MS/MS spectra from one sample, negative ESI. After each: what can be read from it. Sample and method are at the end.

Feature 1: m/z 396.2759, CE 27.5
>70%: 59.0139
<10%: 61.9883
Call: Composition C22H38NO5-; not identified further. Confidence 0.99.
Assigned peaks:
59.0139 C2H3O2-

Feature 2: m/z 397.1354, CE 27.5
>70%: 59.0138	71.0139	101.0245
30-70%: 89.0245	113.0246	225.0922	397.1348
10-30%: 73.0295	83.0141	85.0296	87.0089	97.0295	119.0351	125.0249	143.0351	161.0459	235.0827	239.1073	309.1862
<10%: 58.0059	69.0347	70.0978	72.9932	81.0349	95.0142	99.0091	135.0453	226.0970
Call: Composition C15H25O12-; not identified further. Confidence 1.00.
Assigned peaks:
397.1348 precursor
235.0827 C9H15O7- loss of C6H10O5
161.0459 C6H9O5-
143.0351 C6H7O4-
135.0453 C8H7O2-
125.0249 C6H5O3-
119.0351 C4H7O4-
113.0246 C5H5O3-
101.0245 C4H5O3-
99.0091 C4H3O3-
97.0295 C5H5O2-
95.0142 C5H3O2-
89.0245 C3H5O3-
87.0089 C3H3O3-
85.0296 C4H5O2-
83.0141 C4H3O2-
81.0349 C5H5O-
73.0295 C3H5O2-
72.9932 C2HO3-
71.0139 C3H3O2-
69.0347 C4H5O-
59.0138 C2H3O2-

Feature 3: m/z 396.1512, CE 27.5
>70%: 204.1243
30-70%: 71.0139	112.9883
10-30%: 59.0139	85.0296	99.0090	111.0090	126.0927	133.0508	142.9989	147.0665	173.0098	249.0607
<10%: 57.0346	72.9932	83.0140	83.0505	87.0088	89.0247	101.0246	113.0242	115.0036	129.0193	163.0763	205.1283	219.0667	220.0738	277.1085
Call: Best ion formula, uncertain: C15H26NO11-. Confidence 0.55.
Assigned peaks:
219.0667 C12H11O4- loss of C3H15NO7
204.1243 C9H18NO4- loss of C6H8O7
173.0098 C6H5O6-
163.0763 C10H11O2-
147.0665 C6H11O4-
142.9989 C5H3O5-
133.0508 C5H9O4-
129.0193 C5H5O4-
126.0927 C7H12NO-
115.0036 C4H3O4-
113.0242 C5H5O3-
112.9883 C4HO4-
111.0090 C5H3O3-
101.0246 C4H5O3-
99.0090 C4H3O3-
89.0247 C3H5O3-
87.0088 C3H3O3-
85.0296 C4H5O2-
83.0505 C5H7O-
83.0140 C4H3O2-
72.9932 C2HO3-
71.0139 C3H3O2-
59.0139 C2H3O2-
57.0346 C3H5O-

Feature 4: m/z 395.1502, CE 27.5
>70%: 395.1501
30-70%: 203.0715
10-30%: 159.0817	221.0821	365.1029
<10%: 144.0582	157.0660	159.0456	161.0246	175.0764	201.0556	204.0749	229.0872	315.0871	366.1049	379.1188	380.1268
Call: C23H23O6-; most likely C23H24O6 as [M-H]-. No structure assigned. Confidence 1.00.
Assigned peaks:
395.1501 precursor
380.1268 C22H20O6-•
365.1029 C21H17O6- loss of C2H6
229.0872 C14H13O3- loss of C9H10O3
221.0821 C12H13O4- loss of C11H10O2
203.0715 C12H11O3- loss of C11H12O3
159.0817 C11H11O-
157.0660 C11H9O-
Possible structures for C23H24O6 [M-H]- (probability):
21% Rotenonic acid, COc1cc2c(cc1OC)C1C(=O)c3ccc(O)c(CC=C(C)C)c3OC1CO2
9% Dihydrorotenone, COc1cc2c(cc1OC)C1C(=O)c3ccc4c(c3OC1CO2)CC(C(C)C)O4
70% not listed

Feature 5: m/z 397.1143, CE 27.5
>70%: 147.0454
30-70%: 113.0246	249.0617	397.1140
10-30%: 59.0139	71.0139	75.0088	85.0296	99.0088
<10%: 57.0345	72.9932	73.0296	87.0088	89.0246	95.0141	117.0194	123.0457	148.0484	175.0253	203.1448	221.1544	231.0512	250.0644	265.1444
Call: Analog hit: 6-(3-benzoyloxy-2-hydroxypropoxy)-3,4,5-trihydroxyoxane-2-carboxylic acid | O=C(OCC(O)COC1OC(C(=O)O)C(O)C(O)C1O)c1ccccc1 | [M-H]- | delta +26.0157 | +C2H2. 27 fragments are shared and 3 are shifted. That gives C18H22O10 ([M-H]-). Likely change: C2H2 more (two carbons and a double bond).
Assigned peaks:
397.1140 precursor
249.0617 C9H13O8- loss of C9H8O2
231.0512 C9H11O7- loss of C9H10O3
175.0253 C6H7O6-
147.0454 C9H7O2-
123.0457 C7H7O2-
117.0194 C4H5O4-
113.0246 C5H5O3-
99.0088 C4H3O3-
95.0141 C5H3O2-
89.0246 C3H5O3-
87.0088 C3H3O3-
85.0296 C4H5O2-
75.0088 C2H3O3-
73.0296 C3H5O2-
72.9932 C2HO3-
71.0139 C3H3O2-
59.0139 C2H3O2-
57.0345 C3H5O-

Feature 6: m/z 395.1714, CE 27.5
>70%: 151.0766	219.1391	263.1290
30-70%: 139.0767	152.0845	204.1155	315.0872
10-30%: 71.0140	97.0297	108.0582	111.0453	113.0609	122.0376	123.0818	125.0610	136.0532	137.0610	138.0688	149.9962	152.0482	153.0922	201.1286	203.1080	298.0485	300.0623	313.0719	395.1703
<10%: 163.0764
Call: C20H27O8-; most likely C20H28O8 as [M-H]-. No structure assigned. Likely class: Prenol lipids. Confidence 1.00.
Assigned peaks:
395.1703 precursor
315.0872 C17H15O6- loss of C3H12O2
263.1290 C15H19O4- loss of C5H8O4
219.1391 C14H19O2- loss of C6H8O6
204.1155 C13H16O2-•
203.1080 C13H15O2- loss of C7H12O6
201.1286 C14H17O- loss of C6H10O7
163.0764 C10H11O2-
153.0922 C9H13O2-
152.0845 C9H12O2-•
152.0482 C8H8O3-•
151.0766 C9H11O2-
139.0767 C8H11O2-
138.0688 C8H10O2-•
137.0610 C8H9O2-
136.0532 C8H8O2-•
125.0610 C7H9O2-
123.0818 C8H11O-
122.0376 C7H6O2-•
113.0609 C6H9O2-
111.0453 C6H7O2-
108.0582 C7H8O-•
97.0297 C5H5O2-
71.0140 C3H3O2-
Possible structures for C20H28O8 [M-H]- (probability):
10% CC(C=CC1(O)C(C)=CC(=O)CC1(C)C)=CC(=O)OC1OC(CO)C(O)C1O
8% CC(C=CC1(O)C(C)=CC(=O)CC1(C)C)=CC(=O)OC1OCC(O)C(O)C1O (in silico)
82% not listed

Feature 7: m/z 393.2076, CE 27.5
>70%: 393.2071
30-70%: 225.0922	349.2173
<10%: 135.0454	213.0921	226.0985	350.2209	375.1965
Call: Composition C25H29O4-; not identified further. Likely class: Stilbenes. Confidence 1.00.
Assigned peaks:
393.2071 precursor
375.1965 C25H27O3- loss of H2O
349.2173 C24H29O2- loss of CO2
225.0922 C15H13O2- loss of C10H16O2
213.0921 C14H13O2- loss of C11H16O2
135.0454 C8H7O2-

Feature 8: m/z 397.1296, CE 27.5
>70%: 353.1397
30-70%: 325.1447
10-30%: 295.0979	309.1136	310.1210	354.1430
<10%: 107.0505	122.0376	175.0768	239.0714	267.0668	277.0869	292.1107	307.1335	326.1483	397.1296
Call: Composition C22H21O7-; not identified further. Confidence 1.00.
Assigned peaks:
397.1296 precursor
353.1397 C21H21O5- loss of CO2
325.1447 C20H21O4- loss of C2O3
310.1210 C19H18O4-•
309.1136 C19H17O4- loss of C3H4O3
307.1335 C20H19O3- loss of C2H2O4
295.0979 C18H15O4- loss of C4H6O3
277.0869 C18H13O3- loss of C4H8O4
267.0668 C16H11O4- loss of C6H10O3
239.0714 C15H11O3- loss of C7H10O4
175.0768 C11H11O2-

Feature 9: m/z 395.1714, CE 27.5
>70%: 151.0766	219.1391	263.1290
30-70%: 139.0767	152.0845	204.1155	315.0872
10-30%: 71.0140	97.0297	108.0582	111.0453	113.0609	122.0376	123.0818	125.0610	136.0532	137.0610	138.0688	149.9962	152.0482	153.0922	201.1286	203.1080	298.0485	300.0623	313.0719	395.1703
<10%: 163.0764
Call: C20H27O8-; most likely C20H28O8 as [M-H]-. No structure assigned. Likely class: Prenol lipids. Confidence 1.00.
Assigned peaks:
395.1703 precursor
315.0872 C17H15O6- loss of C3H12O2
263.1290 C15H19O4- loss of C5H8O4
219.1391 C14H19O2- loss of C6H8O6
204.1155 C13H16O2-•
203.1080 C13H15O2- loss of C7H12O6
201.1286 C14H17O- loss of C6H10O7
163.0764 C10H11O2-
153.0922 C9H13O2-
152.0845 C9H12O2-•
152.0482 C8H8O3-•
151.0766 C9H11O2-
139.0767 C8H11O2-
138.0688 C8H10O2-•
137.0610 C8H9O2-
136.0532 C8H8O2-•
125.0610 C7H9O2-
123.0818 C8H11O-
122.0376 C7H6O2-•
113.0609 C6H9O2-
111.0453 C6H7O2-
108.0582 C7H8O-•
97.0297 C5H5O2-
71.0140 C3H3O2-
Possible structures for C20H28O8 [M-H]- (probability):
10% CC(C=CC1(O)C(C)=CC(=O)CC1(C)C)=CC(=O)OC1OC(CO)C(O)C1O
8% CC(C=CC1(O)C(C)=CC(=O)CC1(C)C)=CC(=O)OC1OCC(O)C(O)C1O (in silico)
82% not listed

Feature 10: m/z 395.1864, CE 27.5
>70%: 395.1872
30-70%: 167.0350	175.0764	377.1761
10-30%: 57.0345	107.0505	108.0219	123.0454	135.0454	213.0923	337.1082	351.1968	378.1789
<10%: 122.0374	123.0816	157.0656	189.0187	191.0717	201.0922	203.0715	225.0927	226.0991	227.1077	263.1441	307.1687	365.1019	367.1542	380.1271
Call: C24H27O5-; most likely C24H28O5 as [M-H]-. No structure assigned. Confidence 0.76.
Assigned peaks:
395.1872 precursor
377.1761 C24H25O4- loss of H2O
351.1968 C23H27O3- loss of CO2
337.1082 C20H17O5- loss of C4H10
263.1441 C19H19O- loss of C5H8O4
227.1077 C15H15O2- loss of C9H12O3
225.0927 C15H13O2- loss of C9H14O3
213.0923 C14H13O2- loss of C10H14O3
203.0715 C12H11O3- loss of C12H16O2
201.0922 C13H13O2- loss of C11H14O3
191.0717 C11H11O3-
175.0764 C11H11O2-
167.0350 C8H7O4-
157.0656 C11H9O-
135.0454 C8H7O2-
123.0816 C8H11O-
123.0454 C7H7O2-
108.0219 C6H4O2-•
107.0505 C7H7O-
57.0345 C3H5O-

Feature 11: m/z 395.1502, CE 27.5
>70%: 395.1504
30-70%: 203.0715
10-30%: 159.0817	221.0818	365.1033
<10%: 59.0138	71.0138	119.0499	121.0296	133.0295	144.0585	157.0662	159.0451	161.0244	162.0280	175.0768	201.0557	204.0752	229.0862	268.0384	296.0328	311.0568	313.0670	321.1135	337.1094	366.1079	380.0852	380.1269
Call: C23H23O6-; most likely C23H24O6 as [M-H]-. No structure assigned. Confidence 0.97.
Assigned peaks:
395.1504 precursor
380.1269 C22H20O6-•
365.1033 C21H17O6- loss of C2H6
337.1094 C20H17O5- loss of C3H6O
321.1135 C20H17O4- loss of C3H6O2
311.0568 C17H11O6- loss of C6H12
221.0818 C12H13O4- loss of C11H10O2
203.0715 C12H11O3- loss of C11H12O3
201.0557 C12H9O3- loss of C11H14O3
175.0768 C11H11O2-
161.0244 C9H5O3-
159.0817 C11H11O-
159.0451 C10H7O2-
157.0662 C11H9O-
133.0295 C8H5O2-
121.0296 C7H5O2-
119.0499 C8H7O-
71.0138 C3H3O2-
59.0138 C2H3O2-
Possible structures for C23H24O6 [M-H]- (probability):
21% Rotenonic acid, COc1cc2c(cc1OC)C1C(=O)c3ccc(O)c(CC=C(C)C)c3OC1CO2
9% Dihydrorotenone, COc1cc2c(cc1OC)C1C(=O)c3ccc4c(c3OC1CO2)CC(C(C)C)O4
70% not listed

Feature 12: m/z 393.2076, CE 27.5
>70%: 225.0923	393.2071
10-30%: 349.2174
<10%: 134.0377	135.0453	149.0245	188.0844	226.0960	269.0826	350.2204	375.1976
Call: Composition C25H29O4-; not identified further. Confidence 1.00.
Assigned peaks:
393.2071 precursor
375.1976 C25H27O3- loss of H2O
349.2174 C24H29O2- loss of CO2
225.0923 C15H13O2- loss of C10H16O2
149.0245 C8H5O3-
135.0453 C8H7O2-

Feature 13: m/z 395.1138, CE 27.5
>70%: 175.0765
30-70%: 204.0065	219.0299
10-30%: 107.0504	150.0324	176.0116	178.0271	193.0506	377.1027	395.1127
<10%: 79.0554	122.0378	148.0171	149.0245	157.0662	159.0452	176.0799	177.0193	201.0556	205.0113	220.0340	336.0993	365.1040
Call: Composition C22H19O7-; not identified further. Confidence 1.00.
Assigned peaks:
395.1127 precursor
377.1027 C22H17O6- loss of H2O
365.1040 C21H17O6- loss of CH2O
219.0299 C11H7O5- loss of C11H12O2
201.0556 C12H9O3- loss of C10H10O4
193.0506 C10H9O4-
178.0271 C9H6O4-•
177.0193 C9H5O4-
175.0765 C11H11O2-
159.0452 C10H7O2-
157.0662 C11H9O-
150.0324 C8H6O3-•
107.0504 C7H7O-
79.0554 C6H7-

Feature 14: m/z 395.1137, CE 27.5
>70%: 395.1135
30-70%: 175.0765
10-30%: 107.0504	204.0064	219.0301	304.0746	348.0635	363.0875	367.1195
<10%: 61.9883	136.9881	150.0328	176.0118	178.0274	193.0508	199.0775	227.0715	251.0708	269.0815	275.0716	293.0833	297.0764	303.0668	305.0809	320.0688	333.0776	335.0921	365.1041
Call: Composition C22H19O7-; not identified further. Confidence 1.00.
Assigned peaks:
395.1135 precursor
367.1195 C21H19O6- loss of CO
365.1041 C21H17O6- loss of CH2O
363.0875 C21H15O6- loss of CH4O
348.0635 C20H12O6-•
335.0921 C20H15O5- loss of C2H4O2
333.0776 C20H13O5- loss of C2H6O2
304.0746 C19H12O4-•
303.0668 C19H11O4- loss of C3H8O3
297.0764 C17H13O5- loss of C5H6O2
293.0833 C18H13O4- loss of C4H6O3
275.0716 C18H11O3- loss of C4H8O4
269.0815 C16H13O4- loss of C6H6O3
251.0708 C16H11O3- loss of C6H8O4
227.0715 C14H11O3- loss of C8H8O4
219.0301 C11H7O5- loss of C11H12O2
199.0775 C13H11O2- loss of C9H8O5
193.0508 C10H9O4-
178.0274 C9H6O4-•
175.0765 C11H11O2-
150.0328 C8H6O3-•
107.0504 C7H7O-

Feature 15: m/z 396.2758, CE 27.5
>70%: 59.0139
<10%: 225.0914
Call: Composition C22H38NO5-; not identified further. Confidence 0.99.
Assigned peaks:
59.0139 C2H3O2-

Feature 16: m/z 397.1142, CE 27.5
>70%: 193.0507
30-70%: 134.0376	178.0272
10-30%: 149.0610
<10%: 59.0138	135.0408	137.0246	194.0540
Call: C18H21O10-; most likely C18H22O10 as [M-H]-. No structure assigned. Confidence 0.99.
Assigned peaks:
193.0507 C10H9O4-
178.0272 C9H6O4-•
149.0610 C9H9O2-
137.0246 C7H5O3-
134.0376 C8H6O2-•
59.0138 C2H3O2-

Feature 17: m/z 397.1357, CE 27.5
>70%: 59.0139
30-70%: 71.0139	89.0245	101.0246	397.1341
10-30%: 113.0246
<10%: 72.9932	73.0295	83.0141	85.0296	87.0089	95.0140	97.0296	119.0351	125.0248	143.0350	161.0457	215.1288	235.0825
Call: C15H25O12-; most likely C15H26O12 as [M-H]-. No structure assigned. Confidence 0.88.
Assigned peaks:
397.1341 precursor
235.0825 C9H15O7- loss of C6H10O5
215.1288 C11H19O4- loss of C4H6O8
161.0457 C6H9O5-
143.0350 C6H7O4-
125.0248 C6H5O3-
119.0351 C4H7O4-
113.0246 C5H5O3-
101.0246 C4H5O3-
97.0296 C5H5O2-
89.0245 C3H5O3-
87.0089 C3H3O3-
85.0296 C4H5O2-
83.0141 C4H3O2-
73.0295 C3H5O2-
71.0139 C3H3O2-
59.0139 C2H3O2-

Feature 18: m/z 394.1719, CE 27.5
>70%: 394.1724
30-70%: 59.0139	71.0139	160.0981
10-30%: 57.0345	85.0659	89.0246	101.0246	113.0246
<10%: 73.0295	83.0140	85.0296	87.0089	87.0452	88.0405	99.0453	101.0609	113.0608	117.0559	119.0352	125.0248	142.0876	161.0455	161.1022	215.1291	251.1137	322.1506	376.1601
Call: C16H28NO10-; most likely C16H29NO10 as [M-H]-. No structure assigned. Confidence 0.98.
Assigned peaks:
394.1724 precursor
322.1506 C13H24NO8- loss of C3H4O2
251.1137 C10H19O7- loss of C6H9NO3
215.1291 C11H19O4- loss of C5H9NO6
161.0455 C6H9O5-
160.0981 C7H14NO3-
142.0876 C7H12NO2-
125.0248 C6H5O3-
119.0352 C4H7O4-
113.0608 C6H9O2-
113.0246 C5H5O3-
101.0609 C5H9O2-
101.0246 C4H5O3-
99.0453 C5H7O2-
89.0246 C3H5O3-
88.0405 C3H6NO2-
87.0452 C4H7O2-
87.0089 C3H3O3-
85.0659 C5H9O-
85.0296 C4H5O2-
83.0140 C4H3O2-
73.0295 C3H5O2-
71.0139 C3H3O2-
59.0139 C2H3O2-
57.0345 C3H5O-

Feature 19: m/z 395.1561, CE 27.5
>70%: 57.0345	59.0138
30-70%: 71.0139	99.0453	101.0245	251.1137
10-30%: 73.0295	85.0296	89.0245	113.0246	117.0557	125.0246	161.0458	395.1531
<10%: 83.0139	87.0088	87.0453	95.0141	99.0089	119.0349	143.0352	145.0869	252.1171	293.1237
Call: Composition C16H27O11-; not identified further. Confidence 1.00.
Assigned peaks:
395.1531 precursor
293.1237 C12H21O8- loss of C4H6O3
251.1137 C10H19O7- loss of C6H8O4
161.0458 C6H9O5-
145.0869 C7H13O3-
143.0352 C6H7O4-
125.0246 C6H5O3-
119.0349 C4H7O4-
117.0557 C5H9O3-
113.0246 C5H5O3-
101.0245 C4H5O3-
99.0453 C5H7O2-
99.0089 C4H3O3-
89.0245 C3H5O3-
87.0088 C3H3O3-
85.0296 C4H5O2-
83.0139 C4H3O2-
73.0295 C3H5O2-
71.0139 C3H3O2-
59.0138 C2H3O2-
57.0345 C3H5O-

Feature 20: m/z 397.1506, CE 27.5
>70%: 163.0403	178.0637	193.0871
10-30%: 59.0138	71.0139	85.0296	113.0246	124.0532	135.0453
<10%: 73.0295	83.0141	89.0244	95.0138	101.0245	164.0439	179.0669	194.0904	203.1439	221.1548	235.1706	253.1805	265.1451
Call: C19H25O9-; most likely C19H26O9 as [M-H]-. No structure assigned. Confidence 0.95.
Assigned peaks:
265.1451 C15H21O4- loss of C4H4O5
203.1439 C14H19O- loss of C5H6O8
193.0871 C11H13O3-
178.0637 C10H10O3-•
163.0403 C9H7O3-
135.0453 C8H7O2-
124.0532 C7H8O2-•
113.0246 C5H5O3-
101.0245 C4H5O3-
95.0138 C5H3O2-
89.0244 C3H5O3-
85.0296 C4H5O2-
83.0141 C4H3O2-
73.0295 C3H5O2-
71.0139 C3H3O2-
59.0138 C2H3O2-

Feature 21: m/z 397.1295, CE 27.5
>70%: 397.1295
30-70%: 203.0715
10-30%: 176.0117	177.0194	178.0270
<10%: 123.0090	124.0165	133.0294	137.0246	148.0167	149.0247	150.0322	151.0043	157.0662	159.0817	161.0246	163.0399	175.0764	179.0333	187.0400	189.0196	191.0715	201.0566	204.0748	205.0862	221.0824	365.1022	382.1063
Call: Composition C22H21O7-; not identified further. Confidence 1.00.
Assigned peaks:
397.1295 precursor
382.1063 C21H18O7-•
221.0824 C12H13O4- loss of C10H8O3
203.0715 C12H11O3- loss of C10H10O4
201.0566 C12H9O3- loss of C10H12O4
191.0715 C11H11O3-
187.0400 C11H7O3-
178.0270 C9H6O4-•
177.0194 C9H5O4-
175.0764 C11H11O2-
163.0399 C9H7O3-
161.0246 C9H5O3-
159.0817 C11H11O-
157.0662 C11H9O-
149.0247 C8H5O3-
137.0246 C7H5O3-
133.0294 C8H5O2-

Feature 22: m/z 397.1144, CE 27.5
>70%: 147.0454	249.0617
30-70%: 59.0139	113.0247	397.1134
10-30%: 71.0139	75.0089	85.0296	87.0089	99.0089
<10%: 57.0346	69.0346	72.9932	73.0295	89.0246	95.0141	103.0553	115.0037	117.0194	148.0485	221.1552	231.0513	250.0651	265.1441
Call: Level 3: related to the [M-H]- ion of 6-(3-benzoyloxy-2-hydroxypropoxy)-3,4,5-trihydroxyoxane-2-carboxylic acid, O=C(OCC(O)COC1OC(C(=O)O)C(O)C(O)C1O)c1ccccc1, with +C2H2 (+26.0157 Da). 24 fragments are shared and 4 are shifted. So [M-H]- of C18H22O10. Suggests C2H2 more (two carbons and a double bond).
Assigned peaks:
397.1134 precursor
249.0617 C9H13O8- loss of C9H8O2
231.0513 C9H11O7- loss of C9H10O3
147.0454 C9H7O2-
117.0194 C4H5O4-
115.0037 C4H3O4-
113.0247 C5H5O3-
99.0089 C4H3O3-
95.0141 C5H3O2-
89.0246 C3H5O3-
87.0089 C3H3O3-
85.0296 C4H5O2-
75.0089 C2H3O3-
73.0295 C3H5O2-
72.9932 C2HO3-
71.0139 C3H3O2-
69.0346 C4H5O-
59.0139 C2H3O2-
57.0346 C3H5O-

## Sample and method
Study organism: Amorpha fruticosa
MS platform: Q Exactive
Study: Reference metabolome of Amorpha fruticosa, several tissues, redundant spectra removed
